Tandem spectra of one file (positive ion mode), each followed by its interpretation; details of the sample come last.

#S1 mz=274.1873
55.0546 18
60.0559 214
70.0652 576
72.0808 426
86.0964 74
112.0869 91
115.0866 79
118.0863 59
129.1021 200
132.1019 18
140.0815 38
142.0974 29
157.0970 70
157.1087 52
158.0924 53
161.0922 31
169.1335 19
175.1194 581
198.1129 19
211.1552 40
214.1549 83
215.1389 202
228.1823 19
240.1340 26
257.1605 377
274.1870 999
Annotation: Ion C11H24N5O3+, likely [M+H]+ of C11H23N5O3; structure open. Likely class: Carboxylic acids and derivatives. tR 153 s.
Peak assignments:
  70.0652 C4H8N+
  72.0808 C4H10N+
  86.0964 C5H12N+
  112.0869 C5H10N3+
  115.0866 C5H11N2O+
  118.0863 C5H12NO2+
  129.1021 C6H13N2O+
  140.0815 C6H10N3O+
  142.0974 C6H12N3O+
  157.0970 C7H13N2O2+
  157.1087 C6H13N4O+
  158.0924 C6H12N3O2+
  161.0922 C6H13N2O3+
  175.1194 C6H15N4O2+ (loss of C5H9NO)
  211.1552 C10H19N4O+ (loss of CH5NO2)
  214.1549 C10H20N3O2+ (loss of CH4N2O)
  215.1389 C10H19N2O3+ (loss of CH5N3)
  257.1605 C11H21N4O3+ (loss of NH3)
  274.1870 C11H24N5O3+ precursor

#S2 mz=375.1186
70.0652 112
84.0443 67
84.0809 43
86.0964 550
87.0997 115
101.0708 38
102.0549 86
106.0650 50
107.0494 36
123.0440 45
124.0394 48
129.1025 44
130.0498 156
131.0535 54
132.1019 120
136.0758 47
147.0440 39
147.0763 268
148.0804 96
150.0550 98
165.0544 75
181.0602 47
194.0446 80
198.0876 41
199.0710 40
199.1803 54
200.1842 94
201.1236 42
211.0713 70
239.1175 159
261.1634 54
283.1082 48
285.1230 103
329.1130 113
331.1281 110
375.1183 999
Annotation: Tentative composition C18H19N2O7+. This ion alone may not settle the call. tR 152 s.
Peak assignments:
  70.0652 C4H8N+
  84.0443 C4H6NO+
  84.0809 C5H10N+
  86.0964 C5H12N+
  101.0708 C4H9N2O+
  102.0549 C4H8NO2+
  106.0650 C7H8N+
  107.0494 C7H7O+
  123.0440 C7H7O2+
  124.0394 C6H6NO2+
  129.1025 C6H13N2O+
  130.0498 C5H8NO3+
  136.0758 C8H10NO+
  147.0440 C9H7O2+
  147.0763 C5H11N2O3+
  150.0550 C8H8NO2+
  165.0544 C9H9O3+
  181.0602 C8H9N2O3+
  194.0446 C9H8NO4+
  199.0710 C8H11N2O4+
  211.0713 C9H11N2O4+
  239.1175 C15H15N2O+
  283.1082 C16H15N2O3+ (loss of C2H4O4)
  285.1230 C16H17N2O3+ (loss of C2H2O4)
  329.1130 C17H17N2O5+ (loss of CH2O2)
  331.1281 C17H19N2O5+ (loss of CO2)
  375.1183 C18H19N2O7+ precursor

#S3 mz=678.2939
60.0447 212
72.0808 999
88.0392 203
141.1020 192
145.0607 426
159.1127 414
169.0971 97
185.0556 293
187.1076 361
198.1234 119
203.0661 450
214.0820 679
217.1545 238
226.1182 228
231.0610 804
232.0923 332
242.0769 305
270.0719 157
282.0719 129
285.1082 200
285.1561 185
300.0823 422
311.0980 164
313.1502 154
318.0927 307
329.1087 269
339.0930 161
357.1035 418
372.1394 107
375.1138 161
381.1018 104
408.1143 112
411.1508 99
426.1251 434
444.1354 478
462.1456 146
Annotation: Ion C26H44N7O14+, likely [M+H]+ of C26H43N7O14; structure open. Likely class: Polypeptides. tR 155 s.
Peak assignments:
  60.0447 C2H6NO+
  72.0808 C4H10N+
  88.0392 C3H6NO2+
  141.1020 C7H13N2O+
  145.0607 C5H9N2O3+
  159.1127 C7H15N2O2+
  169.0971 C8H13N2O2+
  185.0556 C7H9N2O4+
  187.1076 C8H15N2O3+
  198.1234 C9H16N3O2+
  203.0661 C7H11N2O5+
  214.0820 C8H12N3O4+
  217.1545 C10H21N2O3+
  226.1182 C10H16N3O3+
  231.0610 C8H11N2O6+
  232.0923 C8H14N3O5+
  242.0769 C9H12N3O5+
  270.0719 C10H12N3O6+
  282.0719 C11H12N3O6+
  285.1082 C12H17N2O6+
  285.1561 C12H21N4O4+
  300.0823 C11H14N3O7+
  313.1502 C13H21N4O5+
  318.0927 C11H16N3O8+
  329.1087 C12H17N4O7+
  339.0930 C13H15N4O7+
  372.1394 C15H22N3O8+
  381.1018 C14H21O12+
  408.1143 C15H22NO12+
  411.1508 C17H23N4O8+
  462.1456 C16H24N5O11+

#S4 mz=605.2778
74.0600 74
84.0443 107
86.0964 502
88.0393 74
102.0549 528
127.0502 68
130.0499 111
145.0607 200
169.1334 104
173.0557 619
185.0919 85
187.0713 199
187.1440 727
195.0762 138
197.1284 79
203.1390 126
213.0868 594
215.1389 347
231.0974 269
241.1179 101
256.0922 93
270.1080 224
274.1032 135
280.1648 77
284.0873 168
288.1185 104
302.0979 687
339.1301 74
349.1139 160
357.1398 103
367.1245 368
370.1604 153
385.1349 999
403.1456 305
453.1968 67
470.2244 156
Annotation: Ion C24H41N6O12+, likely [M+H]+ of C24H40N6O12; structure open. Likely class: Polypeptides. tR 153 s.
Peak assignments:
  74.0600 C3H8NO+
  84.0443 C4H6NO+
  86.0964 C5H12N+
  88.0393 C3H6NO2+
  102.0549 C4H8NO2+
  127.0502 C5H7N2O2+
  130.0499 C5H8NO3+
  145.0607 C5H9N2O3+
  169.1334 C9H17N2O+
  173.0557 C6H9N2O4+
  185.0919 C8H13N2O3+
  187.0713 C7H11N2O4+
  187.1440 C9H19N2O2+
  195.0762 C9H11N2O3+
  197.1284 C10H17N2O2+
  203.1390 C9H19N2O3+
  213.0868 C9H13N2O4+
  215.1389 C10H19N2O3+
  231.0974 C9H15N2O5+
  241.1179 C11H17N2O4+
  256.0922 C10H14N3O5+
  270.1080 C11H16N3O5+
  274.1032 C10H16N3O6+
  280.1648 C14H22N3O3+
  284.0873 C11H14N3O6+
  288.1185 C11H18N3O6+
  302.0979 C11H16N3O7+
  339.1301 C14H19N4O6+
  367.1245 C15H19N4O7+
  370.1604 C16H24N3O7+
  403.1456 C15H23N4O9+

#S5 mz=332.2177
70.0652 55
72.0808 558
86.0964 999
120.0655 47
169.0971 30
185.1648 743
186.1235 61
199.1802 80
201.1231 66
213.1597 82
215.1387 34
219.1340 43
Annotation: Ion C15H30N3O5+, likely [M+H]+ of C15H29N3O5; structure open. tR 151 s.
Structure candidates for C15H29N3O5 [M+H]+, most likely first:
  Leu-Val-Thr, CC(C)CC(N)C(=O)NC(C(=O)NC(C(=O)O)C(C)O)C(C)C (9%)
  Ile-Val-Thr, CCC(C)C(N)C(=O)NC(C(=O)NC(C(=O)O)C(C)O)C(C)C (3%)
  other (88%)
Peak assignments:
  70.0652 C4H8N+
  72.0808 C4H10N+
  86.0964 C5H12N+
  120.0655 C4H10NO3+
  185.1648 C10H21N2O+
  186.1235 C8H16N3O2+
  199.1802 C11H23N2O+
  201.1231 C9H17N2O3+
  213.1597 C11H21N2O2+
  219.1340 C9H19N2O4+

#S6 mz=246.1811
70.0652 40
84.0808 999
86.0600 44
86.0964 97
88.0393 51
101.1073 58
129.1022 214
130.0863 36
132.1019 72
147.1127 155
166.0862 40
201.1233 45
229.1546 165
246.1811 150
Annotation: Ion C11H24N3O3+, likely [M+H]+ of C11H23N3O3; structure open. Likely class: Carboxylic acids and derivatives. tR 152 s.
Structure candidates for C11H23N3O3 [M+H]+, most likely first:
  Lysylvaline, CC(C)C(NC(=O)C(N)CCCCN)C(=O)O (30%)
  Valyllysine, CC(C)C(N)C(=O)NC(CCCCN)C(=O)O (5%)
  other (65%)
Peak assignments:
  70.0652 C4H8N+
  84.0808 C5H10N+
  86.0600 C4H8NO+
  86.0964 C5H12N+
  88.0393 C3H6NO2+
  101.1073 C5H13N2+
  129.1022 C6H13N2O+
  132.1019 C6H14NO2+
  147.1127 C6H15N2O2+ (loss of C5H9NO)
  201.1233 C9H17N2O3+ (loss of C2H7N)
  229.1546 C11H21N2O3+ (loss of NH3)
  246.1811 C11H24N3O3+ precursor

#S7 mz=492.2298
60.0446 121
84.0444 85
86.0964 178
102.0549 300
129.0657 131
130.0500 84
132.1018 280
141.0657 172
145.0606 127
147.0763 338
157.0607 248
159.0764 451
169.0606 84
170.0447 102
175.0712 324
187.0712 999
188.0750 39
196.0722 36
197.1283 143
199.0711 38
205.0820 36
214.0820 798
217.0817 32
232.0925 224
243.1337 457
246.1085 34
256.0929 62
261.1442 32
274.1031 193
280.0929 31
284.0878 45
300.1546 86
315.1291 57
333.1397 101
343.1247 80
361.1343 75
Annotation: Ion C19H34N5O10+, likely [M+H]+ of C19H33N5O10; structure open. Likely class: Polypeptides. tR 150 s.
Structure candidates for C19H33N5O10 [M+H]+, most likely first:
  CC(C)CC(NC(=O)C(CCC(=O)O)NC(=O)CNC(=O)C(CO)NC(=O)C(N)CO)C(=O)O (in silico) (12%)
  other (88%)
Peak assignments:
  60.0446 C2H6NO+
  84.0444 C4H6NO+
  86.0964 C5H12N+
  102.0549 C4H8NO2+
  129.0657 C5H9N2O2+
  130.0500 C5H8NO3+
  132.1018 C6H14NO2+
  141.0657 C6H9N2O2+
  145.0606 C5H9N2O3+
  147.0763 C5H11N2O3+
  157.0607 C6H9N2O3+
  159.0764 C6H11N2O3+
  169.0606 C7H9N2O3+
  170.0447 C7H8NO4+
  175.0712 C6H11N2O4+
  187.0712 C7H11N2O4+
  197.1283 C10H17N2O2+
  214.0820 C8H12N3O4+
  232.0925 C8H14N3O5+
  243.1337 C11H19N2O4+
  256.0929 C10H14N3O5+
  274.1031 C10H16N3O6+
  284.0878 C11H14N3O6+
  300.1546 C13H22N3O5+
  333.1397 C12H21N4O7+
  343.1247 C13H19N4O7+
  361.1343 C13H21N4O8+

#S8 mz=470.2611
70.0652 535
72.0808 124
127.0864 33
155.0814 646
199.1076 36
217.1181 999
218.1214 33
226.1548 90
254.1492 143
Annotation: Composition C21H36N5O7+; not identified further. Likely class: Polypeptides. tR 154 s.
Peak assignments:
  70.0652 C4H8N+
  72.0808 C4H10N+
  155.0814 C7H11N2O2+
  217.1181 C9H17N2O4+
  226.1548 C11H20N3O2+
  254.1492 C12H20N3O3+

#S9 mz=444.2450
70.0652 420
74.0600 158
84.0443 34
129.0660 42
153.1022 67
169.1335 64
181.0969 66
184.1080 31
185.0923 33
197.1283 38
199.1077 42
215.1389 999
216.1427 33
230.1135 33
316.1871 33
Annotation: Ion C19H34N5O7+, likely [M+H]+ of C19H33N5O7; structure open. Likely class: Carboxylic acids and derivatives. tR 150 s.
Structure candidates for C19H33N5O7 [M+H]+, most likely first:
  CC(NC(=O)CN)C(=O)NC(C(=O)N1CCCC1C(=O)NC(C(=O)O)C(C)C)C(C)O (in silico) (13%)
  CC(C)C(NC(=O)C1CCCN1C(=O)C(NC(=O)C(N)CCC(N)=O)C(C)O)C(=O)O (in silico) (3%)
  other (84%)
Peak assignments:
  70.0652 C4H8N+
  74.0600 C3H8NO+
  129.0660 C5H9N2O2+
  153.1022 C8H13N2O+
  169.1335 C9H17N2O+
  181.0969 C9H13N2O2+
  199.1077 C9H15N2O3+
  215.1389 C10H19N2O3+

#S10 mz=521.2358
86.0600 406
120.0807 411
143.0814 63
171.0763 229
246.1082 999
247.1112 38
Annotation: Composition C23H33N6O8+; not identified further. Likely class: Carboxylic acids and derivatives. tR 155 s.
Peak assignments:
  86.0600 C4H8NO+
  120.0807 C8H10N+
  143.0814 C6H11N2O2+
  171.0763 C7H11N2O3+
  246.1082 C9H16N3O5+

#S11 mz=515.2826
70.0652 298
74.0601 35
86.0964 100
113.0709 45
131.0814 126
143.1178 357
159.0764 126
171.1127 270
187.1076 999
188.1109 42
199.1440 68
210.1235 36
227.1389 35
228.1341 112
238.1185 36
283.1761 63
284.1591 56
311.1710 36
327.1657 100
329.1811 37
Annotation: Ion C22H39N6O8+, likely [M+H]+ of C22H38N6O8; structure open. Likely class: Polypeptides. tR 156 s.
Peak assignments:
  70.0652 C4H8N+
  86.0964 C5H12N+
  113.0709 C5H9N2O+
  131.0814 C5H11N2O2+
  143.1178 C7H15N2O+
  159.0764 C6H11N2O3+
  171.1127 C8H15N2O2+
  187.1076 C8H15N2O3+
  199.1440 C10H19N2O2+
  228.1341 C10H18N3O3+
  283.1761 C13H23N4O3+
  327.1657 C14H23N4O5+

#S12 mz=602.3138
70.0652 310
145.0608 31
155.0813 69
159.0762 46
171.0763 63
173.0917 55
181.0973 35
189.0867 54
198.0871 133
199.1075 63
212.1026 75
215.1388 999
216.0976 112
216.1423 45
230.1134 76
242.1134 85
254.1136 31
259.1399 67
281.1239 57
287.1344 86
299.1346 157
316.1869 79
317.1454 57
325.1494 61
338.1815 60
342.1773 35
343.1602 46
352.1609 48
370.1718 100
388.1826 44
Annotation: Ion C25H44N7O10+, likely [M+H]+ of C25H43N7O10; structure open. tR 149 s.
Peak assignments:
  70.0652 C4H8N+
  155.0813 C7H11N2O2+
  159.0762 C6H11N2O3+
  171.0763 C7H11N2O3+
  173.0917 C7H13N2O3+
  189.0867 C7H13N2O4+
  198.0871 C8H12N3O3+
  199.1075 C9H15N2O3+
  212.1026 C9H14N3O3+
  215.1388 C10H19N2O3+
  216.0976 C8H14N3O4+
  230.1134 C9H16N3O4+
  242.1134 C10H16N3O4+
  259.1399 C10H19N4O4+
  299.1346 C12H19N4O5+
  317.1454 C12H21N4O6+
  325.1494 C13H25O9+
  370.1718 C15H24N5O6+
  388.1826 C15H26N5O7+

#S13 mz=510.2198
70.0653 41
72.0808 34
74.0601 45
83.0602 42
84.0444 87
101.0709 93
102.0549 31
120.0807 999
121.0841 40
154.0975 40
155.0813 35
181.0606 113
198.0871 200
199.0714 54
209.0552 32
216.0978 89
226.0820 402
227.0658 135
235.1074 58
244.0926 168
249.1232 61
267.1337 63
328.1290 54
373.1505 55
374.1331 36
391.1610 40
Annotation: Ion C22H32N5O9+, likely [M+H]+ of C22H31N5O9; structure open. Likely class: Polypeptides. tR 154 s.
Structure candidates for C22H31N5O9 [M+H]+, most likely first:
  CC(O)C(NC(=O)C(Cc1ccccc1)NC(=O)C(CC(=O)O)NC(=O)C(N)CCC(N)=O)C(=O)O (in silico) (19%)
  other (81%)
Peak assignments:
  70.0653 C4H8N+
  74.0601 C3H8NO+
  83.0602 C4H7N2+
  84.0444 C4H6NO+
  101.0709 C4H9N2O+
  120.0807 C8H10N+
  181.0606 C8H9N2O3+
  198.0871 C8H12N3O3+
  199.0714 C8H11N2O4+
  216.0978 C8H14N3O4+
  226.0820 C9H12N3O4+
  227.0658 C9H11N2O5+
  235.1074 C12H15N2O3+
  244.0926 C9H14N3O5+
  249.1232 C13H17N2O3+
  267.1337 C13H19N2O4+
  328.1290 C17H18N3O4+
  373.1505 C18H21N4O5+
  391.1610 C18H23N4O6+

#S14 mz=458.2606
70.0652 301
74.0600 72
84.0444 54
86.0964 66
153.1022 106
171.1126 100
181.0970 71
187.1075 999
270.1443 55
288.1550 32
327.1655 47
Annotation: Ion C20H36N5O7+, likely [M+H]+ of C20H35N5O7; structure open. Likely class: Polypeptides. tR 149 s.
Peak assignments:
  70.0652 C4H8N+
  74.0600 C3H8NO+
  84.0444 C4H6NO+
  86.0964 C5H12N+
  153.1022 C8H13N2O+
  171.1126 C8H15N2O2+
  181.0970 C9H13N2O2+
  187.1075 C8H15N2O3+
  270.1443 C12H20N3O4+
  327.1655 C14H23N4O5+

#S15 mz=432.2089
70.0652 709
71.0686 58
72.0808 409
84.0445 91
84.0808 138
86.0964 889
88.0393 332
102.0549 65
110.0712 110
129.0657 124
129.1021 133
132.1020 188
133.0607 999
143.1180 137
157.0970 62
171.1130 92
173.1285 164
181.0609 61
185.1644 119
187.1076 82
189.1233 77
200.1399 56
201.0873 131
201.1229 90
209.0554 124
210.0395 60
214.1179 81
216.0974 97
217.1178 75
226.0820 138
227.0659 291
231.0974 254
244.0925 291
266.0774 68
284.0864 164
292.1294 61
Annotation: Ion C17H30N5O8+, likely [M+H]+ of C17H29N5O8; structure open. tR 156 s.
Structure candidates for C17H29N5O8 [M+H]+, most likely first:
  CC(C)CC(NC(=O)CNC(=O)C(CCC(N)=O)NC(=O)C(N)CC(=O)O)C(=O)O (in silico) (7%)
  CCC(C)C(NC(=O)CNC(=O)C(CCC(N)=O)NC(=O)C(N)CC(=O)O)C(=O)O (in silico) (4%)
  other (89%)
Peak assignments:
  70.0652 C4H8N+
  72.0808 C4H10N+
  84.0445 C4H6NO+
  84.0808 C5H10N+
  86.0964 C5H12N+
  88.0393 C3H6NO2+
  102.0549 C4H8NO2+
  110.0712 C5H8N3+
  129.0657 C5H9N2O2+
  129.1021 C6H13N2O+
  132.1020 C6H14NO2+
  133.0607 C4H9N2O3+
  143.1180 C7H15N2O+
  157.0970 C7H13N2O2+
  171.1130 C8H15N2O2+
  173.1285 C8H17N2O2+
  181.0609 C8H9N2O3+
  185.1644 C10H21N2O+
  187.1076 C8H15N2O3+
  189.1233 C8H17N2O3+
  200.1399 C9H18N3O2+
  201.0873 C8H13N2O4+
  201.1229 C9H17N2O3+
  209.0554 C9H9N2O4+
  210.0395 C9H8NO5+
  214.1179 C9H16N3O3+
  216.0974 C8H14N3O4+
  217.1178 C9H17N2O4+
  226.0820 C9H12N3O4+
  227.0659 C9H11N2O5+
  231.0974 C9H15N2O5+
  244.0925 C9H14N3O5+
  292.1294 C14H18N3O4+

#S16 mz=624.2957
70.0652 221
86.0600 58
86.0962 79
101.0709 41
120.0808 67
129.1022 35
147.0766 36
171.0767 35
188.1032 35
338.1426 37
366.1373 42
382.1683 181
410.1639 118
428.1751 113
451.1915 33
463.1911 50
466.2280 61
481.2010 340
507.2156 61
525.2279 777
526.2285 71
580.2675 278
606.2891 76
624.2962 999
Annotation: Ion C25H43N7NaO10+, likely [M+Na]+ of C25H43N7O10; structure open. tR 152 s.
Peak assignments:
  70.0652 C4H8N+
  86.0600 C4H8NO+
  86.0962 C5H12N+
  101.0709 C4H9N2O+
  120.0808 C8H10N+
  129.1022 C6H13N2O+
  147.0766 C5H11N2O3+
  171.0767 C7H11N2O3+
  188.1032 C7H14N3O3+
  428.1751 C15H27N5NaO8+
  451.1915 C17H28N6NaO7+
  463.1911 C18H28N6NaO7+
  481.2010 C18H30N6NaO8+
  525.2279 C20H34N6NaO9+ (loss of C5H9NO)
  624.2962 C25H43N7NaO10+ precursor

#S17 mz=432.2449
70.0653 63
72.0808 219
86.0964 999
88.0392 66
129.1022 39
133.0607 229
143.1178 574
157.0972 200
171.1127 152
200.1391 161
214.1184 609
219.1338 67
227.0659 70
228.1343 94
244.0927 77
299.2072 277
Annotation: Ion C18H34N5O7+, likely [M+H]+ of C18H33N5O7; structure open. Likely class: Polypeptides. tR 151 s.
Peak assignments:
  70.0653 C4H8N+
  72.0808 C4H10N+
  86.0964 C5H12N+
  88.0392 C3H6NO2+
  133.0607 C4H9N2O3+
  143.1178 C7H15N2O+
  157.0972 C7H13N2O2+
  171.1127 C8H15N2O2+
  200.1391 C9H18N3O2+
  214.1184 C9H16N3O3+
  219.1338 C9H19N2O4+
  227.0659 C9H11N2O5+
  228.1343 C10H18N3O3+
  244.0927 C9H14N3O5+
  299.2072 C14H27N4O3+

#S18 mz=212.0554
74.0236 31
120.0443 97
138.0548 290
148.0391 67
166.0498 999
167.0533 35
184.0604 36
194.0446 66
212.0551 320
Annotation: Ion C9H10NO5+, likely [M+H]+ of C9H9NO5; structure open. Likely class: Carboxylic acids and derivatives. tR 155 s.
Structure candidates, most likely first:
  Betalamic acid, O=CC=C1C=C(C(=O)O)NC(C(=O)O)C1 as [M+H]+ (30%)
  O=C(O)C(=O)C=CC1=CNC(C(=O)O)C1 as [M+H]+ (21%)
  5-(L-alanin-3-yl)-2-hydroxy-cis,cis-muconate 6-semialdehyde, NC(CC(C=O)=CC=C(O)C(=O)O)C(=O)O as [M+H-H2O]+ (7%)
  other (42%)
Peak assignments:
  120.0443 C7H6NO+ (loss of C2H4O4)
  138.0548 C7H8NO2+ (loss of C2H2O3)
  148.0391 C8H6NO2+ (loss of CH2O2 + H2O)
  166.0498 C8H8NO3+ (loss of CH2O2)
  194.0446 C9H8NO4+ (loss of H2O)
  212.0551 C9H10NO5+ precursor

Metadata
Organism listed for the study: Mammalia
Instrument: Q Exactive
Preparation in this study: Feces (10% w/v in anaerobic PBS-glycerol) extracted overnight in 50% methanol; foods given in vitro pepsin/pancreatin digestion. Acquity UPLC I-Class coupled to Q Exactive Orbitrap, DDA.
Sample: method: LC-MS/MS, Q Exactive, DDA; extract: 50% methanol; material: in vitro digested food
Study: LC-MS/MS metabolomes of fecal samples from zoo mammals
Tags: Feces
MassIVE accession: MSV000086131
